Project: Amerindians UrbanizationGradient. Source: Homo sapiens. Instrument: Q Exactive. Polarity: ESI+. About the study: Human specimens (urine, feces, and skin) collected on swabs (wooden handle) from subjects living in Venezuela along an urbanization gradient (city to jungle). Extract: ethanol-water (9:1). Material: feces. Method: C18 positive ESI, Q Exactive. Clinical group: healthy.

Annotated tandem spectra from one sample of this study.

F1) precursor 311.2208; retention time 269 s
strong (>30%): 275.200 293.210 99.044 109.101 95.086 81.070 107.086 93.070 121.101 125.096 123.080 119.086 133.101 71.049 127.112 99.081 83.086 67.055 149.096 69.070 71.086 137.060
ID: Ion formula C18H31O4+; adduct and structure open.
Assigned peaks: 67.055: C5H7+; 69.070: C5H9+; 71.049: C4H7O+; 71.086: C5H11+; 81.070: C6H9+; 83.086: C6H11+; 93.070: C7H9+; 95.086: C7H11+; 99.044: C5H7O2+; 99.081: C6H11O+; 107.086: C8H11+; 109.101: C8H13+; 119.086: C9H11+ (loss of C9H20O4); 123.080: C8H11O+ (loss of C10H20O3); 127.112: C8H15O+ (loss of C10H16O3); 133.101: C10H13+ (loss of C8H18O4); 137.060: C8H9O2+ (loss of C10H22O2); 149.096: C10H13O+ (loss of C8H18O3); 275.200: C18H27O2+ (loss of 2 H2O); 293.210: C18H29O3+ (loss of H2O)

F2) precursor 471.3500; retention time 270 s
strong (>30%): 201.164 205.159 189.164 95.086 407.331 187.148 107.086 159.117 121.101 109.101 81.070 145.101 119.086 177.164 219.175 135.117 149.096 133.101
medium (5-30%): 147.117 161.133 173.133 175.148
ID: Ion formula C30H47O4+; adduct and structure open. Class: Prenol lipids.
Assigned peaks: 81.070: C6H9+; 95.086: C7H11+; 107.086: C8H11+; 109.101: C8H13+; 119.086: C9H11+; 133.101: C10H13+; 135.117: C10H15+; 145.101: C11H13+; 147.117: C11H15+; 149.096: C10H13O+; 159.117: C12H15+; 161.133: C12H17+; 173.133: C13H17+; 175.148: C13H19+; 177.164: C13H21+; 187.148: C14H19+; 189.164: C14H21+; 201.164: C15H21+; 205.159: C14H21O+; 219.175: C15H23O+; 407.331: C29H43O+ (loss of CH2O2 + H2O)

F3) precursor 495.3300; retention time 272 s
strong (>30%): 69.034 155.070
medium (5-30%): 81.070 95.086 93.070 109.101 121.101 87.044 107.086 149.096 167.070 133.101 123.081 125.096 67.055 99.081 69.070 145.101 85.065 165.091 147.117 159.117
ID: Ion formula C28H47O7+; adduct and structure open. Another ion of the same compound would help confirm this.
Assigned peaks: 67.055: C5H7+; 69.034: C4H5O+; 69.070: C5H9+; 81.070: C6H9+; 85.065: C5H9O+; 87.044: C4H7O2+; 93.070: C7H9+; 95.086: C7H11+; 99.081: C6H11O+; 107.086: C8H11+; 109.101: C8H13+; 123.081: C8H11O+; 133.101: C10H13+; 145.101: C11H13+; 147.117: C11H15+; 149.096: C10H13O+; 155.070: C8H11O3+; 159.117: C12H15+; 165.091: C10H13O2+; 167.070: C9H11O3+

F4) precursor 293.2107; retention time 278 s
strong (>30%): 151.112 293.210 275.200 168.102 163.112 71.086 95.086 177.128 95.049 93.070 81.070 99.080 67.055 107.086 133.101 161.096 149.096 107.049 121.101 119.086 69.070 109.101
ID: Ion formula C18H29O3+; adduct and structure open.
Assigned peaks: 67.055: C5H7+; 69.070: C5H9+; 71.086: C5H11+; 81.070: C6H9+; 93.070: C7H9+; 95.049: C6H7O+ (loss of C12H22O2); 95.086: C7H11+ (loss of C11H18O3); 99.080: C6H11O+ (loss of C12H18O2); 107.049: C7H7O+ (loss of C11H22O2); 107.086: C8H11+ (loss of C10H18O3); 109.101: C8H13+ (loss of C10H16O3); 119.086: C9H11+ (loss of C9H18O3); 133.101: C10H13+ (loss of C8H16O3); 149.096: C10H13O+ (loss of C8H16O2); 151.112: C10H15O+ (loss of C8H14O2); 161.096: C11H13O+ (loss of C7H16O2); 163.112: C11H15O+ (loss of C7H14O2); 177.128: C12H17O+ (loss of C6H12O2); 275.200: C18H27O2+ (loss of H2O); 293.210: C18H29O3+ precursor

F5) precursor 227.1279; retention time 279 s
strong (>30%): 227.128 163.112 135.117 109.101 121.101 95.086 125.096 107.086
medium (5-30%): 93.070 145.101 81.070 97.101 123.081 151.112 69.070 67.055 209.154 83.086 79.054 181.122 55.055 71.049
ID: Ion formula C12H19O4+; adduct and structure open.
Assigned peaks: 55.055: C4H7+ (loss of C8H12O4); 67.055: C5H7+ (loss of C7H12O4); 69.070: C5H9+ (loss of C7H10O4); 71.049: C4H7O+ (loss of C8H12O3); 79.054: C6H7+ (loss of C6H12O4); 81.070: C6H9+ (loss of C6H10O4); 83.086: C6H11+ (loss of C6H8O4); 93.070: C7H9+ (loss of C5H10O4); 95.086: C7H11+ (loss of C5H8O4); 97.101: C7H13+ (loss of C5H6O4); 107.086: C8H11+ (loss of C4H8O4); 109.101: C8H13+ (loss of C4H6O4); 123.081: C8H11O+ (loss of C4H8O3); 135.117: C10H15+ (loss of C2H4O4); 145.101: C11H13+ (loss of CH6O4); 151.112: C10H15O+ (loss of C2H4O3); 163.112: C11H15O+ (loss of CH2O2 + H2O); 181.122: C11H17O2+ (loss of CH2O2); 227.128: C12H19O4+ precursor

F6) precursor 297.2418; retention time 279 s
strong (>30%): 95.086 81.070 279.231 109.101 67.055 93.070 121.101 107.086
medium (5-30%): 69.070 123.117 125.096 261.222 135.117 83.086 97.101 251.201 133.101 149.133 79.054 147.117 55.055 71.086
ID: Ion formula C18H33O3+; adduct and structure open.
Assigned peaks: 55.055: C4H7+; 67.055: C5H7+; 69.070: C5H9+; 71.086: C5H11+; 79.054: C6H7+; 81.070: C6H9+; 83.086: C6H11+; 93.070: C7H9+; 95.086: C7H11+; 97.101: C7H13+; 107.086: C8H11+ (loss of C10H22O3); 109.101: C8H13+ (loss of C10H20O3); 123.117: C9H15+ (loss of C9H18O3); 133.101: C10H13+ (loss of C8H20O3); 135.117: C10H15+ (loss of C8H18O3); 147.117: C11H15+ (loss of C7H18O3); 149.133: C11H17+ (loss of C7H16O3); 251.201: C16H27O2+ (loss of C2H6O); 261.222: C18H29O+ (loss of 2 H2O); 279.231: C18H31O2+ (loss of H2O)

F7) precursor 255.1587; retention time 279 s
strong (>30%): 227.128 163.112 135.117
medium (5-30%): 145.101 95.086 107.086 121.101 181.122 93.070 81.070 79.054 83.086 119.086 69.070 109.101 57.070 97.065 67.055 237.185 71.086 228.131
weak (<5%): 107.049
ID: C14H23O4+; most likely C14H22O4 as [M+H]+. No structure assigned.
Assigned peaks: 57.070: C4H9+ (loss of C10H14O4); 67.055: C5H7+ (loss of C9H16O4); 69.070: C5H9+ (loss of C9H14O4); 71.086: C5H11+ (loss of C9H12O4); 79.054: C6H7+ (loss of C8H16O4); 81.070: C6H9+ (loss of C8H14O4); 83.086: C6H11+ (loss of C8H12O4); 93.070: C7H9+ (loss of C7H14O4); 95.086: C7H11+ (loss of C7H12O4); 97.065: C6H9O+ (loss of C8H14O3); 107.049: C7H7O+ (loss of C7H16O3); 107.086: C8H11+ (loss of C6H12O4); 109.101: C8H13+ (loss of C6H10O4); 119.086: C9H11+ (loss of C5H12O4); 135.117: C10H15+ (loss of C4H8O4); 145.101: C11H13+ (loss of C3H10O4); 163.112: C11H15O+ (loss of C3H8O3); 181.122: C11H17O2+ (loss of C3H6O2); 227.128: C12H19O4+ (loss of C2H4)

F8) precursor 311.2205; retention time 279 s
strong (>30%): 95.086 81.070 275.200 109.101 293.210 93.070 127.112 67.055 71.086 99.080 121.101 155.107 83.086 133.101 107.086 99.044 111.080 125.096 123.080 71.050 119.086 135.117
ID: Ion formula C18H31O4+; adduct and structure open. Class: Fatty Acyls.
Assigned peaks: 67.055: C5H7+; 71.050: C4H7O+; 71.086: C5H11+; 81.070: C6H9+; 83.086: C6H11+; 93.070: C7H9+; 95.086: C7H11+; 99.044: C5H7O2+; 99.080: C6H11O+; 107.086: C8H11+; 109.101: C8H13+; 111.080: C7H11O+; 119.086: C9H11+ (loss of C9H20O4); 123.080: C8H11O+ (loss of C10H20O3); 127.112: C8H15O+ (loss of C10H16O3); 133.101: C10H13+ (loss of C8H18O4); 135.117: C10H15+ (loss of C8H16O4); 155.107: C9H15O2+ (loss of C9H16O2); 275.200: C18H27O2+ (loss of 2 H2O); 293.210: C18H29O3+ (loss of H2O)

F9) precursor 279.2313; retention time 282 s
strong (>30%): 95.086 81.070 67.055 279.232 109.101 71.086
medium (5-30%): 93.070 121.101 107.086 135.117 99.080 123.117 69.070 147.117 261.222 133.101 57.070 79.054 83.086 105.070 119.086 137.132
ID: Ion formula C18H31O2+; adduct and structure open. Class: Fatty Acyls.
Assigned peaks: 57.070: C4H9+; 67.055: C5H7+; 69.070: C5H9+; 71.086: C5H11+; 79.054: C6H7+; 81.070: C6H9+ (loss of C12H22O2); 83.086: C6H11+ (loss of C12H20O2); 93.070: C7H9+ (loss of C11H22O2); 95.086: C7H11+ (loss of C11H20O2); 99.080: C6H11O+ (loss of C12H20O); 105.070: C8H9+ (loss of C10H22O2); 107.086: C8H11+ (loss of C10H20O2); 109.101: C8H13+ (loss of C10H18O2); 119.086: C9H11+ (loss of C9H20O2); 123.117: C9H15+ (loss of C9H16O2); 133.101: C10H13+ (loss of C8H18O2); 135.117: C10H15+ (loss of C8H16O2); 137.132: C10H17+ (loss of C8H14O2); 147.117: C11H15+ (loss of C7H16O2); 261.222: C18H29O+ (loss of H2O); 279.232: C18H31O2+ precursor

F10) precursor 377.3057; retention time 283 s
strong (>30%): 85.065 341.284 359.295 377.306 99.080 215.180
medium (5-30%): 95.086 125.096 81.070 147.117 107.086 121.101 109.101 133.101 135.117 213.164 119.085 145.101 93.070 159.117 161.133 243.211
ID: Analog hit: Deoxycholic acid | CC(CCC(=O)O)C1CCC2C3CCC4CC(O)CCC4(C)C3CC(O)C12C | [M+H-H2O]+ | delta +2.0157 | +H2. Ion formula C24H41O3+. The scaffold is a hypothesis.
Assigned peaks: 81.070: C6H9+; 85.065: C5H9O+; 93.070: C7H9+; 95.086: C7H11+; 107.086: C8H11+; 109.101: C8H13+; 119.085: C9H11+; 133.101: C10H13+; 135.117: C10H15+; 145.101: C11H13+; 147.117: C11H15+; 159.117: C12H15+; 161.133: C12H17+; 215.180: C16H23+ (loss of C8H18O3); 243.211: C18H27+ (loss of C6H14O3); 341.284: C24H37O+ (loss of 2 H2O); 359.295: C24H39O2+ (loss of H2O); 377.306: C24H41O3+ precursor

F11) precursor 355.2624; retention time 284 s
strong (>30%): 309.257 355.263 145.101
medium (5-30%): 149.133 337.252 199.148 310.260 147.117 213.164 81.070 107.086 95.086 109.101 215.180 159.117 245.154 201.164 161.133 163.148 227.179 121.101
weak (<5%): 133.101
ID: Ion formula C24H35O2+; adduct and structure open. Class: Steroids and steroid derivatives.
Assigned peaks: 81.070: C6H9+; 95.086: C7H11+; 107.086: C8H11+; 109.101: C8H13+; 133.101: C10H13+; 145.101: C11H13+; 147.117: C11H15+; 149.133: C11H17+; 159.117: C12H15+ (loss of C12H20O2); 161.133: C12H17+ (loss of C12H18O2); 163.148: C12H19+ (loss of C12H16O2); 199.148: C15H19+ (loss of C9H16O2); 201.164: C15H21+ (loss of C9H14O2); 213.164: C16H21+ (loss of C8H14O2); 215.180: C16H23+ (loss of C8H12O2); 227.179: C17H23+ (loss of C7H12O2); 245.154: C16H21O2+ (loss of C8H14); 309.257: C23H33+ (loss of CH2O2); 337.252: C24H33O+ (loss of H2O); 355.263: C24H35O2+ precursor

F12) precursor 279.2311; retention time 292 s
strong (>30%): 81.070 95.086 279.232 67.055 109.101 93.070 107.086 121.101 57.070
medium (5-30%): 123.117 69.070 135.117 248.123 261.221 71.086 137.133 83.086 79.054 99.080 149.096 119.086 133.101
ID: Ion formula C18H31O2+; adduct and structure open. Class: Fatty Acyls.
Assigned peaks: 57.070: C4H9+; 67.055: C5H7+; 69.070: C5H9+; 71.086: C5H11+; 79.054: C6H7+; 81.070: C6H9+ (loss of C12H22O2); 83.086: C6H11+ (loss of C12H20O2); 93.070: C7H9+ (loss of C11H22O2); 95.086: C7H11+ (loss of C11H20O2); 99.080: C6H11O+ (loss of C12H20O); 107.086: C8H11+ (loss of C10H20O2); 109.101: C8H13+ (loss of C10H18O2); 119.086: C9H11+ (loss of C9H20O2); 123.117: C9H15+ (loss of C9H16O2); 133.101: C10H13+ (loss of C8H18O2); 135.117: C10H15+ (loss of C8H16O2); 137.133: C10H17+ (loss of C8H14O2); 149.096: C10H13O+ (loss of C8H18O); 261.221: C18H29O+ (loss of H2O); 279.232: C18H31O2+ precursor

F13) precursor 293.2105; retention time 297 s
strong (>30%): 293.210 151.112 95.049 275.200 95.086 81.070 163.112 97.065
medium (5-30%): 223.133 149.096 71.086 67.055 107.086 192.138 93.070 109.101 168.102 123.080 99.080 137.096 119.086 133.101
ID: Ion formula C18H29O3+; adduct and structure open.
Assigned peaks: 67.055: C5H7+; 71.086: C5H11+; 81.070: C6H9+; 93.070: C7H9+; 95.049: C6H7O+ (loss of C12H22O2); 95.086: C7H11+ (loss of C11H18O3); 97.065: C6H9O+ (loss of C12H20O2); 99.080: C6H11O+ (loss of C12H18O2); 107.086: C8H11+ (loss of C10H18O3); 109.101: C8H13+ (loss of C10H16O3); 119.086: C9H11+ (loss of C9H18O3); 123.080: C8H11O+ (loss of C10H18O2); 133.101: C10H13+ (loss of C8H16O3); 137.096: C9H13O+ (loss of C9H16O2); 149.096: C10H13O+ (loss of C8H16O2); 151.112: C10H15O+ (loss of C8H14O2); 163.112: C11H15O+ (loss of C7H14O2); 223.133: C13H19O3+ (loss of C5H10); 275.200: C18H27O2+ (loss of H2O); 293.210: C18H29O3+ precursor

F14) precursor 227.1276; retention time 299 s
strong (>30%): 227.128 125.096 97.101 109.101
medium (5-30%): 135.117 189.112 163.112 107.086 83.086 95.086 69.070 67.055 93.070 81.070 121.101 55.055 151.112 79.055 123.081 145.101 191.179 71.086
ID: Ion formula C12H19O4+; adduct and structure open.
Assigned peaks: 55.055: C4H7+ (loss of C8H12O4); 67.055: C5H7+ (loss of C7H12O4); 69.070: C5H9+ (loss of C7H10O4); 71.086: C5H11+ (loss of C7H8O4); 79.055: C6H7+ (loss of C6H12O4); 81.070: C6H9+ (loss of C6H10O4); 83.086: C6H11+ (loss of C6H8O4); 93.070: C7H9+ (loss of C5H10O4); 95.086: C7H11+ (loss of C5H8O4); 97.101: C7H13+ (loss of C5H6O4); 107.086: C8H11+ (loss of C4H8O4); 109.101: C8H13+ (loss of C4H6O4); 123.081: C8H11O+ (loss of C4H8O3); 135.117: C10H15+ (loss of C2H4O4); 145.101: C11H13+ (loss of CH6O4); 151.112: C10H15O+ (loss of C2H4O3); 163.112: C11H15O+ (loss of CH2O2 + H2O); 189.112: C9H17O4+ (loss of C3H2); 227.128: C12H19O4+ precursor

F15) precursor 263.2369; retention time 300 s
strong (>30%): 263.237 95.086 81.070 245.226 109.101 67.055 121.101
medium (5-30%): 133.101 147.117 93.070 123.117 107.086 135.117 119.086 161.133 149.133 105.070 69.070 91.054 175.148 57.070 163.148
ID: Ion formula C18H31O+; adduct and structure open. Class: Fatty Acyls.
Assigned peaks: 57.070: C4H9+; 67.055: C5H7+ (loss of C13H24O); 69.070: C5H9+ (loss of C13H22O); 81.070: C6H9+ (loss of C12H22O); 91.054: C7H7+ (loss of C11H24O); 93.070: C7H9+ (loss of C11H22O); 95.086: C7H11+ (loss of C11H20O); 105.070: C8H9+ (loss of C10H22O); 107.086: C8H11+ (loss of C10H20O); 109.101: C8H13+ (loss of C10H18O); 119.086: C9H11+ (loss of C9H20O); 123.117: C9H15+ (loss of C9H16O); 133.101: C10H13+ (loss of C8H18O); 135.117: C10H15+ (loss of C8H16O); 147.117: C11H15+ (loss of C7H16O); 149.133: C11H17+ (loss of C7H14O); 161.133: C12H17+ (loss of C6H14O); 163.148: C12H19+ (loss of C6H12O); 175.148: C13H19+ (loss of C5H12O); 245.226: C18H29+ (loss of H2O); 263.237: C18H31O+ precursor

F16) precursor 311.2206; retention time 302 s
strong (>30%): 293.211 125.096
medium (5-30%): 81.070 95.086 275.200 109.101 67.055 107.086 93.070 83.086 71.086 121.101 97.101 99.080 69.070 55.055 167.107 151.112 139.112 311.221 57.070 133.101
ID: Ion formula C18H31O4+; adduct and structure open.
Assigned peaks: 55.055: C4H7+; 57.070: C4H9+; 67.055: C5H7+; 69.070: C5H9+; 71.086: C5H11+; 81.070: C6H9+; 83.086: C6H11+; 93.070: C7H9+; 95.086: C7H11+; 97.101: C7H13+; 99.080: C6H11O+; 107.086: C8H11+; 109.101: C8H13+; 133.101: C10H13+ (loss of C8H18O4); 139.112: C9H15O+ (loss of C9H16O3); 151.112: C10H15O+ (loss of C8H16O3); 167.107: C10H15O2+ (loss of C8H16O2); 275.200: C18H27O2+ (loss of 2 H2O); 293.211: C18H29O3+ (loss of H2O); 311.221: C18H31O4+ precursor

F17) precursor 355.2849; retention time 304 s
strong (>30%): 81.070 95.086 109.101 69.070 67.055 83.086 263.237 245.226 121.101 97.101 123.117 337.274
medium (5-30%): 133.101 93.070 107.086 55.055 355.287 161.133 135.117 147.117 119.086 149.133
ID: C21H39O4+; most likely C21H38O4 as [M+H]+. No structure assigned. Class: Fatty Acyls.
Assigned peaks: 55.055: C4H7+; 67.055: C5H7+; 69.070: C5H9+; 81.070: C6H9+; 83.086: C6H11+; 93.070: C7H9+; 95.086: C7H11+; 97.101: C7H13+; 107.086: C8H11+; 109.101: C8H13+; 119.086: C9H11+; 123.117: C9H15+; 133.101: C10H13+; 135.117: C10H15+; 147.117: C11H15+; 149.133: C11H17+; 161.133: C12H17+ (loss of C9H22O4); 245.226: C18H29+ (loss of C3H10O4); 263.237: C18H31O+ (loss of C3H8O3); 337.274: C21H37O3+ (loss of H2O); 355.287: C21H39O4+ precursor

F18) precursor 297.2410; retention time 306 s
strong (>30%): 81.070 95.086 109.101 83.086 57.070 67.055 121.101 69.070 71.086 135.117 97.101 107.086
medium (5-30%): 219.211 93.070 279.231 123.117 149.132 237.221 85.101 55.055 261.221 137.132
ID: Ion formula C18H33O3+; adduct and structure open.
Assigned peaks: 55.055: C4H7+; 57.070: C4H9+; 67.055: C5H7+; 69.070: C5H9+; 71.086: C5H11+; 81.070: C6H9+; 83.086: C6H11+; 85.101: C6H13+; 93.070: C7H9+; 95.086: C7H11+; 97.101: C7H13+; 107.086: C8H11+ (loss of C10H22O3); 109.101: C8H13+ (loss of C10H20O3); 123.117: C9H15+ (loss of C9H18O3); 135.117: C10H15+ (loss of C8H18O3); 137.132: C10H17+ (loss of C8H16O3); 149.132: C11H17+ (loss of C7H16O3); 219.211: C16H27+ (loss of C2H6O3); 237.221: C16H29O+ (loss of C2H4O2); 261.221: C18H29O+ (loss of 2 H2O); 279.231: C18H31O2+ (loss of H2O)

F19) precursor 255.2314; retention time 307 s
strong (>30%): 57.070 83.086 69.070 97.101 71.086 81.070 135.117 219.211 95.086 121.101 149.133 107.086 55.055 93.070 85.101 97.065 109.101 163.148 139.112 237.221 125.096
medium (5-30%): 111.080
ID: Ion formula C16H31O2+; adduct and structure open. Class: Fatty Acyls.
Assigned peaks: 55.055: C4H7+; 57.070: C4H9+ (loss of C12H22O2); 69.070: C5H9+ (loss of C11H22O2); 71.086: C5H11+ (loss of C11H20O2); 81.070: C6H9+ (loss of C10H22O2); 83.086: C6H11+ (loss of C10H20O2); 85.101: C6H13+ (loss of C10H18O2); 93.070: C7H9+ (loss of C9H22O2); 95.086: C7H11+ (loss of C9H20O2); 97.065: C6H9O+ (loss of C10H22O); 97.101: C7H13+ (loss of C9H18O2); 107.086: C8H11+ (loss of C8H20O2); 109.101: C8H13+ (loss of C8H18O2); 111.080: C7H11O+ (loss of C9H20O); 135.117: C10H15+ (loss of C6H16O2); 139.112: C9H15O+ (loss of C7H16O); 219.211: C16H27+ (loss of 2 H2O); 237.221: C16H29O+ (loss of H2O)

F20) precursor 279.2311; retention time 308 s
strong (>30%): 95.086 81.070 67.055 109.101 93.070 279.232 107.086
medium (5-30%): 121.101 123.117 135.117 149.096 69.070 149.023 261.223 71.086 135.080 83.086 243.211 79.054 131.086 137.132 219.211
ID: Ion formula C18H31O2+; adduct and structure open. Class: Fatty Acyls.
Assigned peaks: 67.055: C5H7+; 69.070: C5H9+; 71.086: C5H11+; 79.054: C6H7+; 81.070: C6H9+ (loss of C12H22O2); 83.086: C6H11+ (loss of C12H20O2); 93.070: C7H9+ (loss of C11H22O2); 95.086: C7H11+ (loss of C11H20O2); 107.086: C8H11+ (loss of C10H20O2); 109.101: C8H13+ (loss of C10H18O2); 123.117: C9H15+ (loss of C9H16O2); 131.086: C10H11+ (loss of C8H20O2); 135.080: C9H11O+ (loss of C9H20O); 135.117: C10H15+ (loss of C8H16O2); 137.132: C10H17+ (loss of C8H14O2); 149.096: C10H13O+ (loss of C8H18O); 219.211: C16H27+ (loss of C2H4O2); 243.211: C18H27+ (loss of 2 H2O); 261.223: C18H29O+ (loss of H2O); 279.232: C18H31O2+ precursor

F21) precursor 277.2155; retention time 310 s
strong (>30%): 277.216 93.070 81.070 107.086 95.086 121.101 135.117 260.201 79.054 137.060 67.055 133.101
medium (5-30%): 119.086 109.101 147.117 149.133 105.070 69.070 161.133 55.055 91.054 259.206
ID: Ion formula C18H29O2+; adduct and structure open.
Assigned peaks: 55.055: C4H7+; 67.055: C5H7+; 69.070: C5H9+; 79.054: C6H7+ (loss of C12H22O2); 81.070: C6H9+ (loss of C12H20O2); 91.054: C7H7+ (loss of C11H22O2); 93.070: C7H9+ (loss of C11H20O2); 95.086: C7H11+ (loss of C11H18O2); 105.070: C8H9+ (loss of C10H20O2); 107.086: C8H11+ (loss of C10H18O2); 109.101: C8H13+ (loss of C10H16O2); 119.086: C9H11+ (loss of C9H18O2); 133.101: C10H13+ (loss of C8H16O2); 135.117: C10H15+ (loss of C8H14O2); 137.060: C8H9O2+ (loss of C10H20); 147.117: C11H15+ (loss of C7H14O2); 149.133: C11H17+ (loss of C7H12O2); 161.133: C12H17+ (loss of C6H12O2); 259.206: C18H27O+ (loss of H2O); 277.216: C18H29O2+ precursor

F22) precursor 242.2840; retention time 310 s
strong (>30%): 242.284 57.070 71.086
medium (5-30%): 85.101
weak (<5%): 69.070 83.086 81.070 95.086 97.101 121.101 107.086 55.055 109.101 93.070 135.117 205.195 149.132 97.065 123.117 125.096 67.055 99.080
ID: Ion formula C16H36N+; adduct and structure open. Class: Organonitrogen compounds.
Assigned peaks: 55.055: C4H7+ (loss of C12H29N); 57.070: C4H9+ (loss of C12H27N); 69.070: C5H9+ (loss of C11H27N); 71.086: C5H11+ (loss of C11H25N); 83.086: C6H11+ (loss of C10H25N); 85.101: C6H13+ (loss of C10H23N); 97.101: C7H13+ (loss of C9H23N); 242.284: C16H36N+ precursor

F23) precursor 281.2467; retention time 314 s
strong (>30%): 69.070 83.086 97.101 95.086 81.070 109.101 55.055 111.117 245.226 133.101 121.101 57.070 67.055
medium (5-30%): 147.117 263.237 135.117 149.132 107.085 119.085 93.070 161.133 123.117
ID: Ion formula C18H33O2+; adduct and structure open. Class: Fatty Acyls.
Assigned peaks: 55.055: C4H7+; 57.070: C4H9+; 67.055: C5H7+; 69.070: C5H9+; 81.070: C6H9+; 83.086: C6H11+ (loss of C12H22O2); 93.070: C7H9+ (loss of C11H24O2); 95.086: C7H11+ (loss of C11H22O2); 97.101: C7H13+ (loss of C11H20O2); 107.085: C8H11+ (loss of C10H22O2); 109.101: C8H13+ (loss of C10H20O2); 111.117: C8H15+ (loss of C10H18O2); 119.085: C9H11+ (loss of C9H22O2); 123.117: C9H15+ (loss of C9H18O2); 133.101: C10H13+ (loss of C8H20O2); 135.117: C10H15+ (loss of C8H18O2); 147.117: C11H15+ (loss of C7H18O2); 149.132: C11H17+ (loss of C7H16O2); 245.226: C18H29+ (loss of 2 H2O); 263.237: C18H31O+ (loss of H2O)

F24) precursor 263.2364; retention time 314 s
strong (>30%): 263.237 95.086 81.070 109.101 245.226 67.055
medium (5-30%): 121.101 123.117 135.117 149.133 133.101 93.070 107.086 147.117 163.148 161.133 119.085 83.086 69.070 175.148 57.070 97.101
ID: Ion formula C18H31O+; adduct and structure open. Class: Fatty Acyls.
Assigned peaks: 57.070: C4H9+; 67.055: C5H7+ (loss of C13H24O); 69.070: C5H9+ (loss of C13H22O); 81.070: C6H9+ (loss of C12H22O); 83.086: C6H11+ (loss of C12H20O); 93.070: C7H9+ (loss of C11H22O); 95.086: C7H11+ (loss of C11H20O); 97.101: C7H13+ (loss of C11H18O); 107.086: C8H11+ (loss of C10H20O); 109.101: C8H13+ (loss of C10H18O); 119.085: C9H11+ (loss of C9H20O); 123.117: C9H15+ (loss of C9H16O); 133.101: C10H13+ (loss of C8H18O); 135.117: C10H15+ (loss of C8H16O); 147.117: C11H15+ (loss of C7H16O); 149.133: C11H17+ (loss of C7H14O); 161.133: C12H17+ (loss of C6H14O); 163.148: C12H19+ (loss of C6H12O); 175.148: C13H19+ (loss of C5H12O); 245.226: C18H29+ (loss of H2O); 263.237: C18H31O+ precursor

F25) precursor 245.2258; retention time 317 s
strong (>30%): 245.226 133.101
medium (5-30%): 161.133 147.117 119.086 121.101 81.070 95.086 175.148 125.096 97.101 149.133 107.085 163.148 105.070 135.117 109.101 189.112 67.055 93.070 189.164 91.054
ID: Ion formula C18H29+; adduct and structure open.
Assigned peaks: 67.055: C5H7+ (loss of C13H22); 81.070: C6H9+ (loss of C12H20); 91.054: C7H7+ (loss of C11H22); 93.070: C7H9+ (loss of C11H20); 95.086: C7H11+ (loss of C11H18); 97.101: C7H13+ (loss of C11H16); 105.070: C8H9+ (loss of C10H20); 107.085: C8H11+ (loss of C10H18); 109.101: C8H13+ (loss of C10H16); 119.086: C9H11+ (loss of C9H18); 133.101: C10H13+ (loss of C8H16); 135.117: C10H15+ (loss of C8H14); 147.117: C11H15+ (loss of C7H14); 149.133: C11H17+ (loss of C7H12); 161.133: C12H17+ (loss of C6H12); 163.148: C12H19+ (loss of C6H10); 175.148: C13H19+ (loss of C5H10); 189.164: C14H21+ (loss of C4H8); 245.226: C18H29+ precursor
